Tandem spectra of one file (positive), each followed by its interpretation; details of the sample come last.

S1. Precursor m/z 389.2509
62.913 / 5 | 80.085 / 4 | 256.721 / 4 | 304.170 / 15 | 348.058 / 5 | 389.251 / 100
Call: Not annotated. Elutes at 1467 s.

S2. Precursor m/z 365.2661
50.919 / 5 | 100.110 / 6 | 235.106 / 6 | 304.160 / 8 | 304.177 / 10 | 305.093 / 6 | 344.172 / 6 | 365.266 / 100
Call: No confident match or formula. Elutes at 1506 s.

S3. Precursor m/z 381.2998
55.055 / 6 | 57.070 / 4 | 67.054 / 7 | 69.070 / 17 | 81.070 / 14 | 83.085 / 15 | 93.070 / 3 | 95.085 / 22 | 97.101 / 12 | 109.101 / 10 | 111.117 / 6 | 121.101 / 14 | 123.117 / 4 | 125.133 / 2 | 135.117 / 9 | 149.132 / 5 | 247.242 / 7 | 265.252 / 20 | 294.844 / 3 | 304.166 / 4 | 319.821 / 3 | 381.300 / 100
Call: The ion is C23H41O4+. (p = 1.00). Elutes at 1512 s.
Peak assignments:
  m/z 381.300 precursor
  m/z 265.252 C18H33O+
  m/z 247.242 C18H31+
  m/z 149.132 C11H17+
  m/z 135.117 C10H15+
  m/z 125.133 C9H17+
  m/z 123.117 C9H15+
  m/z 121.101 C9H13+
  m/z 111.117 C8H15+
  m/z 109.101 C8H13+
  m/z 97.101 C7H13+
  m/z 95.085 C7H11+
  m/z 93.070 C7H9+
  m/z 83.085 C6H11+
  m/z 81.070 C6H9+
  m/z 69.070 C5H9+
  m/z 67.054 C5H7+
  m/z 57.070 C4H9+
  m/z 55.055 C4H7+

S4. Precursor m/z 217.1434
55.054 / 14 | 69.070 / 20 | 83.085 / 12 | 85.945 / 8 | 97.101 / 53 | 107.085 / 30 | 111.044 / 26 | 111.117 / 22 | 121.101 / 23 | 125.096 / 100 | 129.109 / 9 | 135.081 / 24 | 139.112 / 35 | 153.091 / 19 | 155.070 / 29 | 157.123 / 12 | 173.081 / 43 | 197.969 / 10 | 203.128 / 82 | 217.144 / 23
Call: Ion C11H21O4+, likely [M+H]+ of C11H20O4; structure open. (p = 0.95). Elutes at 1509 s.
Peak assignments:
  m/z 217.144 precursor
  m/z 203.128 C10H19O4+ loss of CH2
  m/z 173.081 C8H13O4+ loss of C3H8
  m/z 157.123 C9H17O2+ loss of C2H4O2
  m/z 155.070 C8H11O3+ loss of C3H10O
  m/z 153.091 C9H13O2+ loss of C2H8O2
  m/z 139.112 C9H15O+ loss of C2H6O3
  m/z 135.081 C9H11O+ loss of C2H10O3
  m/z 125.096 C8H13O+ loss of C3H8O3
  m/z 121.101 C9H13+ loss of C2H8O4
  m/z 111.117 C8H15+
  m/z 111.044 C6H7O2+
  m/z 107.085 C8H11+
  m/z 97.101 C7H13+
  m/z 83.085 C6H11+
  m/z 69.070 C5H9+
  m/z 55.054 C4H7+

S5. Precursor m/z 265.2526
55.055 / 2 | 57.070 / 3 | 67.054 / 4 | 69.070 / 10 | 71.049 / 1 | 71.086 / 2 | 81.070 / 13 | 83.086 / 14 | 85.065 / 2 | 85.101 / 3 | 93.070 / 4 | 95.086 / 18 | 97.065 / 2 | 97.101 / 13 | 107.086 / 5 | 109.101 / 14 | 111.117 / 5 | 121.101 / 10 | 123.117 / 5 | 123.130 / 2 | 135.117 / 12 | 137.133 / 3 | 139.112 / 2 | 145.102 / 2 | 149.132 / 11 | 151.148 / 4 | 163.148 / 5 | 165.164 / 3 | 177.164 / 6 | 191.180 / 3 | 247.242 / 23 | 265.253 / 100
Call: The ion is C18H33O+. (p = 1.00). Elutes at 1473 s.
Peak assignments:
  m/z 265.253 precursor
  m/z 247.242 C18H31+ loss of H2O
  m/z 191.180 C14H23+ loss of C4H10O
  m/z 177.164 C13H21+ loss of C5H12O
  m/z 165.164 C12H21+
  m/z 163.148 C12H19+
  m/z 151.148 C11H19+
  m/z 149.132 C11H17+
  m/z 139.112 C9H15O+
  m/z 137.133 C10H17+
  m/z 135.117 C10H15+
  m/z 123.117 C9H15+
  m/z 121.101 C9H13+
  m/z 111.117 C8H15+
  m/z 109.101 C8H13+
  m/z 107.086 C8H11+
  m/z 97.101 C7H13+
  m/z 97.065 C6H9O+
  m/z 95.086 C7H11+
  m/z 93.070 C7H9+
  m/z 85.101 C6H13+
  m/z 85.065 C5H9O+
  m/z 83.086 C6H11+
  m/z 81.070 C6H9+
  m/z 71.086 C5H11+
  m/z 71.049 C4H7O+
  m/z 69.070 C5H9+
  m/z 67.054 C5H7+
  m/z 57.070 C4H9+
  m/z 55.055 C4H7+

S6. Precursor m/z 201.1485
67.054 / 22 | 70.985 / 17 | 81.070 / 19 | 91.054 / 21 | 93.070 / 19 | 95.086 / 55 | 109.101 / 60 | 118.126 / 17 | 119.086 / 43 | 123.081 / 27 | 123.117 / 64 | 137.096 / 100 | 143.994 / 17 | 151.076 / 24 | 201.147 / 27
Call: Ion C11H21O3+, likely [M+H]+ of C11H20O3; structure open. (p = 0.91). Elutes at 1461 s.
Peak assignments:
  m/z 201.147 precursor
  m/z 137.096 C9H13O+ loss of C2H8O2
  m/z 123.117 C9H15+ loss of C2H6O3
  m/z 123.081 C8H11O+ loss of C3H10O2
  m/z 119.086 C9H11+ loss of C2H10O3
  m/z 109.101 C8H13+ loss of C3H8O3
  m/z 95.086 C7H11+
  m/z 93.070 C7H9+
  m/z 91.054 C7H7+
  m/z 81.070 C6H9+
  m/z 67.054 C5H7+

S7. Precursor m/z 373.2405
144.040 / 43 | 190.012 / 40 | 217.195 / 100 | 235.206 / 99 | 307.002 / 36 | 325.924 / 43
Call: No confident match or formula. Elutes at 1494 s.

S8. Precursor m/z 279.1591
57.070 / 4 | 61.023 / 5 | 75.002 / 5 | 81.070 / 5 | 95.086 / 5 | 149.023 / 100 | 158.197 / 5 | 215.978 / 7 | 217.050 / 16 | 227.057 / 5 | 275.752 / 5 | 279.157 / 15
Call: Ion C16H23O4+, likely [M+H]+ of C16H22O4; structure open. (p = 0.96). Elutes at 1514 s.
Structure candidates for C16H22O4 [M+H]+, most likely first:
  Dibutyl phthalate, CCCCOC(=O)c1ccccc1C(=O)OCCCC 0.47
  Diisobutyl phthalate, CC(C)COC(=O)c1ccccc1C(=O)OCC(C)C 0.08
  Octyl hydrogen phthalate, CCCCCCCCOC(=O)c1ccccc1C(=O)O 0.06
  something else 0.39
Peak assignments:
  m/z 279.157 precursor
  m/z 149.023 C8H5O3+
  m/z 95.086 C7H11+
  m/z 81.070 C6H9+
  m/z 57.070 C4H9+

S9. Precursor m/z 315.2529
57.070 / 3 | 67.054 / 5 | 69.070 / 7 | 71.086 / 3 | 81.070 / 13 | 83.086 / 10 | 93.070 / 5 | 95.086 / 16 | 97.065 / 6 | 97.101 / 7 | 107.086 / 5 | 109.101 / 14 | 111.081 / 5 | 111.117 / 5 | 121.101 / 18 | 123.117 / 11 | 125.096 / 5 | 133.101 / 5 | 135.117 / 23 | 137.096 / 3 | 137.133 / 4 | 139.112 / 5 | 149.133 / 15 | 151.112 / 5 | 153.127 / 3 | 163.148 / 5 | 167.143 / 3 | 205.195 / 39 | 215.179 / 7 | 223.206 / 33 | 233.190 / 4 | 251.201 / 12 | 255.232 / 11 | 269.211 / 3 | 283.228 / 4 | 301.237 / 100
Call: Ion C18H35O4+, likely [M+H]+ of C18H34O4; structure open. (p = 0.99). Elutes at 1501 s.
Peak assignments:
  m/z 301.237 C17H33O4+ loss of CH2
  m/z 255.232 C16H31O2+ loss of C2H4O2
  m/z 251.201 C16H27O2+ loss of C2H8O2
  m/z 233.190 C16H25O+ loss of C2H10O3
  m/z 223.206 C15H27O+ loss of C3H8O3
  m/z 215.179 C16H23+
  m/z 205.195 C15H25+
  m/z 163.148 C12H19+
  m/z 151.112 C10H15O+
  m/z 149.133 C11H17+
  m/z 139.112 C9H15O+
  m/z 135.117 C10H15+
  m/z 133.101 C10H13+
  m/z 125.096 C8H13O+
  m/z 123.117 C9H15+
  m/z 121.101 C9H13+
  m/z 111.117 C8H15+
  m/z 111.081 C7H11O+
  m/z 109.101 C8H13+
  m/z 107.086 C8H11+
  m/z 97.101 C7H13+
  m/z 97.065 C6H9O+
  m/z 95.086 C7H11+
  m/z 93.070 C7H9+
  m/z 83.086 C6H11+
  m/z 81.070 C6H9+
  m/z 69.070 C5H9+
  m/z 67.054 C5H7+

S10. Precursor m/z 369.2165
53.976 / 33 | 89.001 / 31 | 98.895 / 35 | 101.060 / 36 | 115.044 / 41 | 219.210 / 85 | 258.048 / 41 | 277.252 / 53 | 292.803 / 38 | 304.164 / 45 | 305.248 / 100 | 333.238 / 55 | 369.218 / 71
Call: Unassigned. Elutes at 1507 s.

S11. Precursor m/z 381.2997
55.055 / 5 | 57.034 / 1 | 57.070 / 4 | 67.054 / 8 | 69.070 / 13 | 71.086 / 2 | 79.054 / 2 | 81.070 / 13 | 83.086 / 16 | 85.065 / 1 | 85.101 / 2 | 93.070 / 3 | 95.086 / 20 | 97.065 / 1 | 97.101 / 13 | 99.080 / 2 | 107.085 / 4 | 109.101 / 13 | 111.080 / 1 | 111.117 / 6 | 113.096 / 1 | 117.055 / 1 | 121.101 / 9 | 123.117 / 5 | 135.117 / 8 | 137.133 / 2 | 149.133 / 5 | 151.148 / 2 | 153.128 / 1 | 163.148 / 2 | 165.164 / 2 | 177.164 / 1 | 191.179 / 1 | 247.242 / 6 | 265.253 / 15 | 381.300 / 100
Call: The ion is C23H41O4+. (p = 1.00). Elutes at 1489 s.
Peak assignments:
  m/z 381.300 precursor
  m/z 265.253 C18H33O+
  m/z 247.242 C18H31+
  m/z 191.179 C14H23+
  m/z 177.164 C13H21+
  m/z 165.164 C12H21+
  m/z 163.148 C12H19+
  m/z 153.128 C10H17O+
  m/z 151.148 C11H19+
  m/z 149.133 C11H17+
  m/z 137.133 C10H17+
  m/z 135.117 C10H15+
  m/z 123.117 C9H15+
  m/z 121.101 C9H13+
  m/z 117.055 C5H9O3+
  m/z 113.096 C7H13O+
  m/z 111.117 C8H15+
  m/z 111.080 C7H11O+
  m/z 109.101 C8H13+
  m/z 107.085 C8H11+
  m/z 99.080 C6H11O+
  m/z 97.101 C7H13+
  m/z 97.065 C6H9O+
  m/z 95.086 C7H11+
  m/z 93.070 C7H9+
  m/z 85.101 C6H13+
  m/z 85.065 C5H9O+
  m/z 83.086 C6H11+
  m/z 81.070 C6H9+
  m/z 79.054 C6H7+
  m/z 71.086 C5H11+
  m/z 69.070 C5H9+
  m/z 67.054 C5H7+
  m/z 57.070 C4H9+
  m/z 57.034 C3H5O+
  m/z 55.055 C4H7+

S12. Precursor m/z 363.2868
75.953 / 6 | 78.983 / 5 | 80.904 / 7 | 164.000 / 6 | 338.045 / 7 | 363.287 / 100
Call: No annotation. Elutes at 1460 s.

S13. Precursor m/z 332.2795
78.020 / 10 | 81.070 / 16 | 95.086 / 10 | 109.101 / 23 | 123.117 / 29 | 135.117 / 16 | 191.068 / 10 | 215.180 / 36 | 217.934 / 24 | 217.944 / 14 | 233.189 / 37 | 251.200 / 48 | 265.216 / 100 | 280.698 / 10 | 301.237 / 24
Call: Ion C18H38NO4+, likely [M+NH4]+ of C18H34O4; structure open. Likely class: Fatty Acyls. (p = 0.90). Elutes at 1481 s.
Structure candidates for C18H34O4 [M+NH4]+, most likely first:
  Dimethyl hexadecanedioate, COC(=O)CCCCCCCCCCCCCCC(=O)OC 0.10
  something else 0.90
Peak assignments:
  m/z 301.237 C17H33O4+ loss of CH5N
  m/z 265.216 C17H29O2+ loss of CH9NO2
  m/z 251.200 C16H27O2+ loss of C2H11NO2
  m/z 233.189 C16H25O+ loss of C2H13NO3
  m/z 215.180 C16H23+
  m/z 135.117 C10H15+
  m/z 123.117 C9H15+
  m/z 109.101 C8H13+
  m/z 95.086 C7H11+
  m/z 81.070 C6H9+

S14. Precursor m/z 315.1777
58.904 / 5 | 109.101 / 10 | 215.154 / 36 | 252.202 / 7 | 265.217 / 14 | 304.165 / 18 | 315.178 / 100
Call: Unknown. Elutes at 1470 s.

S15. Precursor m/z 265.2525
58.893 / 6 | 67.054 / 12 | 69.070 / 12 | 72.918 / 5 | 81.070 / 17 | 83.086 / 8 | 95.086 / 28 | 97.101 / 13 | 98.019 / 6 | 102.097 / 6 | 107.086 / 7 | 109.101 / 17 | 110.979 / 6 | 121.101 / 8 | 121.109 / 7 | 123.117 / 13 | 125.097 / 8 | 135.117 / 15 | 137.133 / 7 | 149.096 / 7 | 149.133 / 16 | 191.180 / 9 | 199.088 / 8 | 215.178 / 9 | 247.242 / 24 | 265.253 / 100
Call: The ion is C18H33O+. (p = 1.00). Elutes at 1494 s.
Peak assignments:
  m/z 265.253 precursor
  m/z 247.242 C18H31+ loss of H2O
  m/z 191.180 C14H23+ loss of C4H10O
  m/z 149.133 C11H17+
  m/z 137.133 C10H17+
  m/z 135.117 C10H15+
  m/z 125.097 C8H13O+
  m/z 123.117 C9H15+
  m/z 121.101 C9H13+
  m/z 109.101 C8H13+
  m/z 107.086 C8H11+
  m/z 97.101 C7H13+
  m/z 95.086 C7H11+
  m/z 83.086 C6H11+
  m/z 81.070 C6H9+
  m/z 69.070 C5H9+
  m/z 67.054 C5H7+

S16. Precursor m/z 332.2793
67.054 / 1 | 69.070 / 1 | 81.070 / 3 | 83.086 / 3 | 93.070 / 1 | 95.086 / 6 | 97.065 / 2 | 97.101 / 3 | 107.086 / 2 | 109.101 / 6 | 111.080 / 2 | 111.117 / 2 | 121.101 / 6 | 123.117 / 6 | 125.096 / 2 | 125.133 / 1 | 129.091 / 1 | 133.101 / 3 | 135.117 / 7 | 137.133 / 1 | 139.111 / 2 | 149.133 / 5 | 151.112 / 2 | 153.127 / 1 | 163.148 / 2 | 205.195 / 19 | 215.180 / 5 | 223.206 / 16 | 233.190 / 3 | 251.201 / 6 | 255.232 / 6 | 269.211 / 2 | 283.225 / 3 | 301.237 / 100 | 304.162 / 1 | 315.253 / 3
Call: The ion is C18H38NO4+. (p = 1.00). Elutes at 1502 s.
Peak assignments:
  m/z 301.237 C17H33O4+ loss of CH5N
  m/z 255.232 C16H31O2+ loss of C2H7NO2
  m/z 251.201 C16H27O2+ loss of C2H11NO2
  m/z 223.206 C15H27O+
  m/z 215.180 C16H23+
  m/z 205.195 C15H25+
  m/z 149.133 C11H17+
  m/z 135.117 C10H15+
  m/z 123.117 C9H15+
  m/z 121.101 C9H13+
  m/z 109.101 C8H13+
  m/z 95.086 C7H11+

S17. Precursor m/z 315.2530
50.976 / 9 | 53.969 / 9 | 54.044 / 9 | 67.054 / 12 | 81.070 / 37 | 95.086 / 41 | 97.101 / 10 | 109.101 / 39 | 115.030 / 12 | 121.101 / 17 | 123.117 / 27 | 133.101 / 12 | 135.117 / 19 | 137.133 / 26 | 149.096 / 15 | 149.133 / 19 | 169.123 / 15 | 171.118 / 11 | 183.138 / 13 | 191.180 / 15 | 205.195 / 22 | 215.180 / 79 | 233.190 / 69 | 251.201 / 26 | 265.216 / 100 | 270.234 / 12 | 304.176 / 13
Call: Ion C18H35O4+, likely [M+H]+ of C18H34O4; structure open. (p = 0.92). Elutes at 1480 s.
Peak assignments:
  m/z 265.216 C17H29O2+ loss of CH6O2
  m/z 251.201 C16H27O2+ loss of C2H8O2
  m/z 233.190 C16H25O+ loss of C2H10O3
  m/z 215.180 C16H23+
  m/z 205.195 C15H25+
  m/z 183.138 C11H19O2+
  m/z 171.118 C13H15+
  m/z 169.123 C10H17O2+
  m/z 149.133 C11H17+
  m/z 149.096 C10H13O+
  m/z 137.133 C10H17+
  m/z 135.117 C10H15+
  m/z 133.101 C10H13+
  m/z 123.117 C9H15+
  m/z 121.101 C9H13+
  m/z 109.101 C8H13+
  m/z 97.101 C7H13+
  m/z 95.086 C7H11+
  m/z 81.070 C6H9+
  m/z 67.054 C5H7+

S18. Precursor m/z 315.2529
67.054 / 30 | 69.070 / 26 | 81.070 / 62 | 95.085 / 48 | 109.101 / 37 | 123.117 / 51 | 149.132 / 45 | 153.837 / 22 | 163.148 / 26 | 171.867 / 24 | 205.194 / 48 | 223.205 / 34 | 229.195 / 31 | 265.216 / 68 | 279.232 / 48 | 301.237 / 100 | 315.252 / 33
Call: The ion is C18H35O4+. (p = 0.99). Elutes at 1524 s.
Peak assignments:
  m/z 315.252 precursor
  m/z 301.237 C17H33O4+ loss of CH2
  m/z 279.232 C18H31O2+ loss of 2 H2O
  m/z 265.216 C17H29O2+ loss of CH6O2
  m/z 229.195 C17H25+ loss of CH10O4
  m/z 223.205 C15H27O+ loss of C3H8O3
  m/z 205.194 C15H25+
  m/z 163.148 C12H19+
  m/z 149.132 C11H17+
  m/z 123.117 C9H15+
  m/z 109.101 C8H13+
  m/z 95.085 C7H11+
  m/z 81.070 C6H9+
  m/z 69.070 C5H9+
  m/z 67.054 C5H7+

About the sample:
Listed for the study as a whole: Synechococcus, environmental samples
Mass spectrometer: Q Exactive HF
Preparation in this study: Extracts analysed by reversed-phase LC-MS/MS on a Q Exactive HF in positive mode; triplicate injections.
Sample: method: positive mode LC-MS/MS, Q Exactive HF
Dataset: DOM Interlab-LCMS 2021 - Lab24
Tags: InterLab Study, DOM
Accession: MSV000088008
